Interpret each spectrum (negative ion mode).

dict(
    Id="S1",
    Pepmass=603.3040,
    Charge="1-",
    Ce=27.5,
    peaks=[(59.0127, 38), (61.9872, 10), (71.0128, 12), (89.0237, 9, "C3H5O3-"), (101.0237, 16, "C4H5O3-"), (125.0968, 7, "C8H13O-"), (161.0450, 5, "C6H9O5-"), (163.1129, 9, "C11H15O-"), (185.1179, 7, "C10H17O3-"), (191.1440, 11, "C13H19O-"), (209.1184, 20, "C12H17O3-"), (245.1915, 20, "C17H25O-"), (253.0934, 51, "C9H17O8-"), (263.2029, 6, "C17H27O2-"), (289.1819, 100, "C18H25O3-"), (290.1861, 10), (307.1924, 93, "C18H27O4-"), (308.1963, 10)]
)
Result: Composition C29H47O13-; not identified further. Confidence 0.95.

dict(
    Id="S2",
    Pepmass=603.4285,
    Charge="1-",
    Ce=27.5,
    peaks=[(71.0177, 4), (111.0808, 8), (169.1231, 4), (195.1391, 4), (197.1183, 27, "C11H17O3-"), (199.1339, 4), (211.1344, 7, "C12H19O3-"), (247.2070, 4, "C17H27O-"), (291.1976, 30, "C18H27O3-"), (292.2007, 5), (293.2126, 21, "C18H29O3-"), (309.2081, 100, "C18H29O4-"), (310.2115, 15), (311.2237, 85, "C18H31O4-"), (312.2267, 7), (585.4177, 14, "C36H57O6- (H2O lost)"), (586.4188, 5), (603.4276, 14, "precursor")]
)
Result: Composition C36H59O7-; not identified further. Confidence 0.90.

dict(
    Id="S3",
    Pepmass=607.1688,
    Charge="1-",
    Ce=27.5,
    peaks=[(227.0351, 17, "C13H7O4-"), (255.0303, 52), (256.0367, 8), (283.0256, 64), (284.0327, 34, "C15H8O6-•"), (298.0490, 44, "C16H10O6-•"), (299.0567, 100, "C16H11O6-"), (300.0600, 8), (607.1685, 99, "precursor")]
)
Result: C28H31O15-; most likely C28H32O15 as [M-H]-. No structure assigned. Confidence 0.93.
Possible structures for C28H32O15 [M-H]- (probability): COc1cc(O)c2c(=O)c(OC3OC(CO)C(O)C(O)C3OC3OC(C)C(O)C(O)C3O)c(-c3ccc(O)cc3)oc2c1, p=0.15 | Rhamnocitrin 3-rutinoside, COc1cc(O)c2c(=O)c(OC3OC(COC4OC(C)C(O)C(O)C4O)C(O)C(O)C3O)c(-c3ccc(O)cc3)oc2c1, p=0.07 | none of these, p=0.78

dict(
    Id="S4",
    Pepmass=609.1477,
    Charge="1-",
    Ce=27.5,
    peaks=[(59.0127, 7), (71.0127, 5), (151.0030, 7), (178.9981, 6), (203.0352, 8, "C11H7O4-"), (215.0353, 5, "C12H7O4-"), (231.0300, 8, "C12H7O5-"), (243.0303, 10, "C13H7O5-"), (259.0253, 16, "C13H7O6-"), (271.0253, 19), (287.0205, 32), (315.0155, 81), (316.0208, 10), (329.0310, 5, "C16H9O8-"), (330.0389, 94, "C16H10O8-•"), (331.0442, 12), (361.1668, 5, "C20H25O6-"), (609.1477, 100, "precursor")]
)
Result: C27H29O16-; most likely C27H30O16 as [M-H]-. No structure assigned. Likely class: Flavonoids. Confidence 0.99.

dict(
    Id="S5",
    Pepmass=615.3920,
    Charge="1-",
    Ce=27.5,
    peaks=[(125.0967, 10, "C8H13O-"), (153.0916, 10, "C9H13O2-"), (163.1125, 7, "C11H15O-"), (181.1232, 6, "C11H17O2-"), (197.1187, 8, "C11H17O3-"), (209.1183, 48, "C12H17O3-"), (245.1918, 11, "C17H25O-"), (287.1661, 8, "C18H23O3-"), (289.1819, 49, "C18H25O3-"), (291.1970, 25, "C18H27O3-"), (305.1765, 41, "C18H25O4-"), (307.1921, 55, "C18H27O4-"), (309.2079, 100, "C18H29O4-"), (310.2119, 9), (323.1867, 16, "C18H27O5-"), (325.2032, 15, "C18H29O5-"), (597.3828, 9, "C36H53O7- (H2O lost)"), (615.3923, 8, "precursor")]
)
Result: Composition C36H55O8-; not identified further. Confidence 0.96.

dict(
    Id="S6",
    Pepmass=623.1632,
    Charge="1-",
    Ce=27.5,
    peaks=[(151.0032, 4), (199.0405, 4, "C12H7O3-"), (227.0347, 4, "C13H7O4-"), (242.0222, 3), (243.0302, 25, "C13H7O5-"), (255.0305, 17), (270.0182, 4), (271.0254, 44), (272.0313, 6), (285.0412, 8, "C15H9O6-"), (286.0484, 3), (299.0206, 45), (300.0279, 43, "C15H8O7-•"), (314.0440, 43, "C16H10O7-•"), (315.0517, 100, "C16H11O7-"), (316.0551, 8), (623.1632, 78, "precursor")]
)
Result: Level 2: isorhamnetin-3-O-rutinoside | C28H32O16 | [M-H]- | COc1cc(-c2oc3cc(O)cc(O)c3c(=O)c2OC2OC(COC3OC(C)C(O)C(O)C3O)C(O)C(O)C2O)ccc1O Ambiguous: COc1cc(-c2oc3cc(O)cc(O)c3c(=O)c2OCC2OC(OC3OC(C)C(O)C(O)C3O)C(O)C(O)C2O)ccc1O fits too.

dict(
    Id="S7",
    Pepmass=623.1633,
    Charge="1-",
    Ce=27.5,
    peaks=[(121.0288, 4), (165.0190, 12), (243.0301, 5, "C13H7O5-"), (255.0299, 2), (271.0254, 47), (272.0299, 4), (299.0204, 79), (300.0263, 11), (314.0440, 74, "C16H10O7-•"), (315.0511, 32, "C16H11O7-"), (316.0551, 3), (623.1628, 100, "precursor")]
)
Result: Putatively isorhamnetin-3-O-rutinoside (C28H32O16, [M-H]-): COc1cc(-c2oc3cc(O)cc(O)c3c(=O)c2OC2OC(COC3OC(C)C(O)C(O)C3O)C(O)C(O)C2O)ccc1O The isomer Isorhamnetin 3-O-neohesperidoside (COc1cc(-c2oc3cc(O)cc(O)c3c(=O)c2OC2OC(CO)C(O)C(O)C2OC2OC(C)C(O)C(O)C2O)ccc1O) fits about as well.

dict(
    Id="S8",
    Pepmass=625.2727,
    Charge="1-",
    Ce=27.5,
    peaks=[(59.0127, 12), (71.0128, 12), (83.0492, 6), (89.0234, 13), (101.0235, 9), (113.0236, 5), (119.0342, 4), (125.0237, 4), (163.1126, 5, "C11H15O-"), (209.1182, 100, "C12H17O3-"), (210.1214, 5), (227.1290, 19, "C12H19O4-"), (235.0829, 5, "C9H15O7-"), (397.1360, 32, "C15H25O12-"), (415.1466, 17, "C15H27O13-")]
)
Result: C27H45O16-; most likely C27H46O16 as [M-H]-. No structure assigned. Confidence 0.97.

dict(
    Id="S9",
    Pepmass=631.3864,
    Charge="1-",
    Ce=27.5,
    peaks=[(83.0491, 7), (107.0494, 9), (125.0965, 11, "C8H13O-"), (153.0918, 10, "C9H13O2-"), (185.1182, 10, "C10H17O3-"), (197.1180, 11, "C11H17O3-"), (209.1182, 83, "C12H17O3-"), (225.1135, 9, "C12H17O4-"), (287.1658, 7, "C18H23O3-"), (289.1819, 13, "C18H25O3-"), (305.1768, 100, "C18H25O4-"), (306.1803, 7), (307.1924, 25, "C18H27O4-"), (323.1872, 59, "C18H27O5-"), (325.2036, 17, "C18H29O5-"), (595.3660, 7, "C36H51O7- (2 H2O lost)"), (613.3744, 18, "C36H53O8- (H2O lost)"), (631.3864, 11, "precursor")]
)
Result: Composition C36H55O9-; not identified further. Confidence 0.96.

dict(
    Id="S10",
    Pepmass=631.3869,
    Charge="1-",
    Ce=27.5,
    peaks=[(107.0496, 8, "C7H7O-"), (125.0966, 12, "C8H13O-"), (135.0812, 9, "C9H11O-"), (153.0917, 16, "C9H13O2-"), (163.1125, 9, "C11H15O-"), (171.1024, 13, "C9H15O3-"), (185.1182, 10, "C10H17O3-"), (191.1442, 8, "C13H19O-"), (197.1181, 14, "C11H17O3-"), (207.1031, 14, "C12H15O3-"), (209.1183, 81, "C12H17O3-"), (225.1135, 13, "C12H17O4-"), (245.1914, 17, "C17H25O-"), (289.1816, 67, "C18H25O3-"), (305.1766, 100, "C18H25O4-"), (307.1924, 93, "C18H27O4-"), (323.1872, 35, "C18H27O5-"), (325.2026, 32, "C18H29O5-")]
)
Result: Composition C36H55O9-; not identified further. Confidence 0.96.

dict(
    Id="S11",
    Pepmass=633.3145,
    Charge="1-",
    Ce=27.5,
    peaks=[(59.0126, 31), (71.0127, 34), (89.0234, 19), (101.0236, 15), (113.0236, 9), (119.0344, 7, "C4H7O4-"), (125.0237, 18), (291.1973, 45, "C18H27O3-"), (293.2129, 8, "C18H29O3-"), (309.2080, 100, "C18H29O4-"), (310.2118, 9), (315.1972, 9, "C20H27O3-"), (333.2073, 10, "C20H29O4-"), (381.2293, 13, "C21H33O6-"), (411.2391, 11, "C22H35O7-"), (453.2515, 8, "C24H37O8-"), (471.2612, 16, "C24H39O9-"), (633.3146, 96, "precursor")]
)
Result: C30H49O14-; most likely C30H50O14 as [M-H]-. No structure assigned. Confidence 0.95.

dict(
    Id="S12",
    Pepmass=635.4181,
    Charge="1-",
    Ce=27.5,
    peaks=[(125.0966, 5, "C8H13O-"), (129.0914, 15, "C7H13O2-"), (141.0915, 8, "C8H13O2-"), (153.0916, 7, "C9H13O2-"), (155.1073, 4, "C9H15O2-"), (171.1023, 12, "C9H15O3-"), (185.1180, 34, "C10H17O3-"), (191.1439, 4, "C13H19O-"), (197.1182, 33, "C11H17O3-"), (209.1184, 11, "C12H17O3-"), (245.1914, 8, "C17H25O-"), (289.1818, 32, "C18H25O3-"), (291.1972, 9, "C18H27O3-"), (307.1923, 51, "C18H27O4-"), (309.2079, 12, "C18H29O4-"), (325.2028, 24, "C18H29O5-"), (327.2184, 100, "C18H31O5-"), (328.2219, 8)]
)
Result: Composition C36H59O9-; not identified further. Confidence 0.97.

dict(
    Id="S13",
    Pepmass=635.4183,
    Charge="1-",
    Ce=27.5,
    peaks=[(85.0285, 8), (153.0916, 7, "C9H13O2-"), (171.1023, 32, "C9H15O3-"), (185.1183, 5, "C10H17O3-"), (191.1440, 5, "C13H19O-"), (209.1180, 6, "C12H17O3-"), (211.1339, 17, "C12H19O3-"), (229.1446, 10, "C12H21O4-"), (245.1913, 11, "C17H25O-"), (289.1819, 35, "C18H25O3-"), (307.1923, 65, "C18H27O4-"), (308.1961, 5), (325.2029, 23, "C18H29O5-"), (327.2184, 100, "C18H31O5-"), (328.2216, 8), (599.3964, 4, "C36H55O7- (2 H2O lost)"), (617.4060, 5, "C36H57O8- (H2O lost)"), (635.4188, 9, "precursor")]
)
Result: Composition C36H59O9-; not identified further. Confidence 0.97.

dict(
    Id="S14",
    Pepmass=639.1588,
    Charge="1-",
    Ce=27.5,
    peaks=[(151.0032, 8), (163.0035, 3), (178.9983, 5), (203.0351, 5, "C11H7O4-"), (215.0351, 4, "C12H7O4-"), (231.0303, 5, "C12H7O5-"), (243.0302, 8, "C13H7O5-"), (259.0255, 14, "C13H7O6-"), (271.0254, 19), (287.0204, 27), (301.0349, 3), (315.0155, 57), (316.0219, 18), (330.0388, 64, "C16H10O8-•"), (331.0460, 35, "C16H11O8-"), (343.0461, 6, "C17H11O8-"), (521.2245, 3), (639.1581, 100, "precursor")]
)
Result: C28H31O17-; most likely C28H32O17 as [M-H]-. No structure assigned. Confidence 0.99.

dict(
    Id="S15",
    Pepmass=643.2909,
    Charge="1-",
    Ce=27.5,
    peaks=[(71.0126, 7), (111.0808, 9), (136.0159, 30), (137.0239, 28), (161.0113, 42), (197.1182, 28), (198.1214, 11), (219.1003, 18), (220.1035, 8), (233.1168, 7), (271.1332, 7), (309.2081, 23), (310.2113, 24, "C17H26F2N3-"), (311.2188, 10), (331.1899, 7), (469.2236, 9), (616.2774, 100, "C31H40F2N5O4S- (HCN lost)"), (617.2800, 19)]
)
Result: Best formula C32H42F2N6O4S as [M-H]-; not identified further.

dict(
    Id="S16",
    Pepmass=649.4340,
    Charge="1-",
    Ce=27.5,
    peaks=[(97.0651, 9), (153.0918, 8, "C9H13O2-"), (163.1123, 6, "C11H15O-"), (171.1024, 31, "C9H15O3-"), (185.1182, 7, "C10H17O3-"), (191.1440, 9, "C13H19O-"), (193.1229, 9, "C12H17O2-"), (207.1021, 6), (209.1185, 11, "C12H17O3-"), (225.1147, 7, "C12H17O4-"), (225.1496, 13, "C13H21O3-"), (243.1244, 12, "C12H19O5-"), (245.1917, 17, "C17H25O-"), (289.1817, 60, "C18H25O3-"), (307.1924, 100, "C18H27O4-"), (308.1954, 9), (325.2028, 31, "C18H29O5-"), (341.2341, 64, "C19H33O5-")]
)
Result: Composition C37H61O9-; not identified further. Confidence 0.94.

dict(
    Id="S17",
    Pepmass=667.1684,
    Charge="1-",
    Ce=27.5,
    peaks=[(59.0127, 4), (71.0127, 5), (101.0235, 5), (175.0033, 6), (190.0272, 11, "C10H6O4-•"), (205.0506, 7, "C11H9O4-"), (227.0350, 29, "C13H7O4-"), (255.0303, 47), (256.0363, 7), (283.0256, 18), (284.0333, 50, "C15H8O6-•"), (285.0374, 5), (299.0567, 100, "C16H11O6-"), (300.0600, 7), (313.0725, 9, "C17H13O6-"), (329.0677, 4, "C17H13O7-"), (353.0889, 16, "C16H17O9-"), (667.1676, 23, "precursor")]
)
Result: C33H31O15-; most likely C33H32O15 as [M-H]-. No structure assigned. Confidence 0.97.

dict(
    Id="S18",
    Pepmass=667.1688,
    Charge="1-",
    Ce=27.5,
    peaks=[(160.0161, 13), (175.0396, 7, "C10H7O3-"), (209.1182, 5, "C12H17O3-"), (242.0223, 6), (243.0302, 19, "C13H7O5-"), (257.0461, 6, "C14H9O5-"), (270.0177, 7), (271.0253, 22), (285.0412, 14, "C15H9O6-"), (286.0480, 5), (299.0208, 11), (313.0362, 9, "C16H9O7-"), (314.0440, 44, "C16H10O7-•"), (315.0479, 5), (329.0674, 100, "C17H13O7-"), (330.0705, 8), (397.1362, 6), (667.1686, 12, "precursor")]
)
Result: C33H31O15-; most likely C33H32O15 as [M-H]-. No structure assigned. Confidence 0.94.
Possible structures for C33H32O15 [M-H]- (probability): COc1cc(C=CC(=O)OCC2OC(Oc3cc(O)c4c(=O)cc(-c5cc(OC)c(O)c(OC)c5)oc4c3)C(O)C(O)C2O)ccc1O (in silico), p=0.07 | COc1cc(C=CC(=O)OCC2OC(Oc3cc4oc(-c5ccc(O)c(OC)c5)cc(=O)c4c(O)c3OC)C(O)C(O)C2O)ccc1O (in silico), p=0.03 | none of these, p=0.90

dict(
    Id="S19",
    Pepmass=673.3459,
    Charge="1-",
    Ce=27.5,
    peaks=[(59.0127, 11), (61.9872, 11), (71.0127, 60), (78.9580, 20), (109.0650, 9), (171.1024, 9, "C9H15O3-"), (183.1389, 14, "C11H19O2-"), (199.1339, 25, "C11H19O3-"), (207.1026, 28, "C12H15O3-"), (209.1182, 56, "C12H17O3-"), (211.1340, 100, "C12H19O3-"), (212.1374, 8), (225.1133, 23, "C12H17O4-"), (227.1290, 58, "C12H19O4-"), (253.0931, 14, "C9H17O8-"), (463.2205, 10, "C21H35O11-"), (655.3356, 10, "C33H51O13- (H2O lost)"), (673.3411, 20, "precursor")]
)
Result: Composition C33H53O14-; not identified further. Confidence 0.93.

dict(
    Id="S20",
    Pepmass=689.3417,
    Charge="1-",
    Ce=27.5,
    peaks=[(59.0127, 21), (61.9872, 11), (71.0127, 36), (89.0234, 17), (101.0235, 16), (165.1280, 19, "C11H17O-"), (171.1024, 18, "C9H15O3-"), (201.1133, 9, "C10H17O4-"), (207.1025, 9, "C12H15O3-"), (209.1184, 57, "C12H17O3-"), (225.1133, 18, "C12H17O4-"), (235.0824, 8, "C9H15O7-"), (247.2071, 10, "C17H27O-"), (291.1974, 100, "C18H27O3-"), (292.2007, 9), (397.1360, 46, "C15H25O12-"), (415.1469, 26, "C15H27O13-"), (689.3386, 10, "precursor")]
)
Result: Composition C33H53O15-; not identified further. Likely class: Fatty Acyls. Confidence 0.96.

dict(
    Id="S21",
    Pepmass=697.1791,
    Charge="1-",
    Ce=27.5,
    peaks=[(160.0162, 12), (175.0397, 8, "C10H7O3-"), (241.0143, 4), (242.0223, 9), (257.0094, 4), (258.0173, 9), (270.0175, 4), (273.0412, 13, "C14H9O6-"), (286.0125, 9), (301.0359, 13, "C15H9O7-"), (316.0592, 5), (329.0311, 13, "C16H9O8-"), (343.0469, 6, "C17H11O8-"), (344.0543, 38, "C17H12O8-•"), (345.0589, 5), (359.0780, 100, "C18H15O8-"), (360.0816, 10), (697.1789, 10, "precursor")]
)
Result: C34H33O16-; most likely C34H34O16 as [M-H]-. No structure assigned. Confidence 0.99.

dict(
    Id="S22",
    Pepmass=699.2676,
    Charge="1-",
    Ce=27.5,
    peaks=[(109.0286, 6), (121.0287, 13), (122.0367, 9), (132.0210, 13), (134.0367, 23, "C8H6O2-•"), (147.0447, 7, "C9H7O2-"), (149.0602, 6, "C9H9O2-"), (160.0161, 65), (165.0553, 23, "C9H9O3-"), (175.0397, 82, "C10H7O3-"), (179.0710, 8, "C10H11O3-"), (193.0504, 20, "C10H9O4-"), (337.0937, 100, "C16H17O8-"), (338.0974, 8), (346.1428, 8), (347.1509, 5, "C19H23O6-"), (361.1666, 46, "C20H25O6-"), (699.2681, 43, "precursor")]
)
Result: Composition C36H43O14-; not identified further. Confidence 1.00.

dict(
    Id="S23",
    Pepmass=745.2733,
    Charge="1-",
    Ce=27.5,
    peaks=[(59.0127, 29), (61.9872, 45), (108.0208, 30), (123.0444, 33, "C7H7O2-"), (138.0316, 23, "C7H6O3-•"), (149.0239, 24, "C8H5O3-"), (150.0317, 100, "C8H6O3-•"), (162.0318, 39, "C9H6O3-•"), (165.0553, 89, "C9H9O3-"), (177.0554, 48, "C10H9O3-"), (178.0269, 33, "C9H6O4-•"), (193.0505, 74, "C10H9O4-"), (195.0661, 79, "C10H11O4-"), (387.1460, 27, "C21H23O7-"), (535.1989, 45, "C30H31O9-"), (565.2094, 36, "C31H33O10-"), (583.2206, 25, "C31H35O11-"), (745.2729, 75, "precursor")]
)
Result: Composition C37H45O16-; not identified further. Confidence 1.00.

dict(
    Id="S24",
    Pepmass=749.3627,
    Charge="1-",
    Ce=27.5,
    peaks=[(59.0127, 19), (61.9872, 8), (71.0127, 17), (85.0285, 4), (87.0077, 4), (89.0234, 13), (101.0235, 12), (113.0238, 6, "C5H5O3-"), (125.0237, 6, "C6H5O3-"), (165.1281, 17, "C11H17O-"), (235.0824, 7, "C9H15O7-"), (247.2072, 9, "C17H27O-"), (273.1865, 6, "C18H25O2-"), (291.1974, 100, "C18H27O3-"), (292.2005, 10), (397.1362, 55, "C15H25O12-"), (398.1398, 4), (415.1467, 28, "C15H27O13-")]
)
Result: Composition C35H57O17-; not identified further. Confidence 0.90.

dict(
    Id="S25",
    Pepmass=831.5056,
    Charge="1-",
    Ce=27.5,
    peaks=[(59.0127, 2), (78.9580, 75), (80.9642, 2), (96.9687, 17), (152.9954, 20, "C3H6O5P-"), (223.0013, 8, "C6H8O7P-"), (241.0122, 30, "C6H10O8P-"), (255.2335, 54, "C16H31O2-"), (256.2369, 4), (259.0226, 3), (277.2179, 34, "C18H29O2-"), (278.2213, 3), (391.2264, 6, "C19H36O6P-"), (553.2798, 5, "C25H46O11P-"), (831.5049, 100, "precursor")]
)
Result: Level 3: PI 16:0_18:3 | C43H77O13P | [M-H]-. Double-bond positions are not determined.

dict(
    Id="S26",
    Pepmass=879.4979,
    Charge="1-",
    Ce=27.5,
    peaks=[(71.0127, 38), (89.0234, 22), (99.0080, 17), (101.0236, 20), (113.0236, 12), (163.1124, 10, "C11H15O-"), (171.1023, 39, "C9H15O3-"), (181.1231, 12, "C11H17O2-"), (199.1342, 10, "C11H19O3-"), (201.1131, 19, "C10H17O4-"), (207.1027, 36, "C12H15O3-"), (225.1134, 57, "C12H17O4-"), (243.1243, 16, "C12H19O5-"), (255.2335, 98, "C16H31O2-"), (256.2369, 10), (397.1365, 38, "C15H25O12-"), (861.4890, 13, "C43H73O17- (H2O lost)"), (879.4981, 100, "precursor")]
)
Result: C43H75O18-; most likely C43H76O18 as [M-H]-. No structure assigned. Confidence 0.90.

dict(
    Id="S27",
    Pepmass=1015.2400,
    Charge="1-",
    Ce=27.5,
    peaks=[(241.0147, 5), (242.0223, 10), (258.0175, 11), (270.0175, 5), (273.0411, 12, "C14H9O6-"), (286.0127, 8), (287.0567, 3), (301.0363, 13, "C15H9O7-"), (315.0156, 5), (316.0594, 5), (329.0312, 12, "C16H9O8-"), (330.0383, 5), (344.0545, 37, "C17H12O8-•"), (345.0612, 13, "C17H13O8-"), (493.0993, 4, "C22H21O13-"), (507.1156, 100, "C23H23O13-"), (508.1190, 11)]
)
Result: Composition C46H47O26-; not identified further. Confidence 0.97.

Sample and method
Organism listed for the study: Macadamia ternifolia
Acquired on: Q Exactive
Project: Reference metabolome of Macadamia ternifolia, several tissues, redundant spectra removed
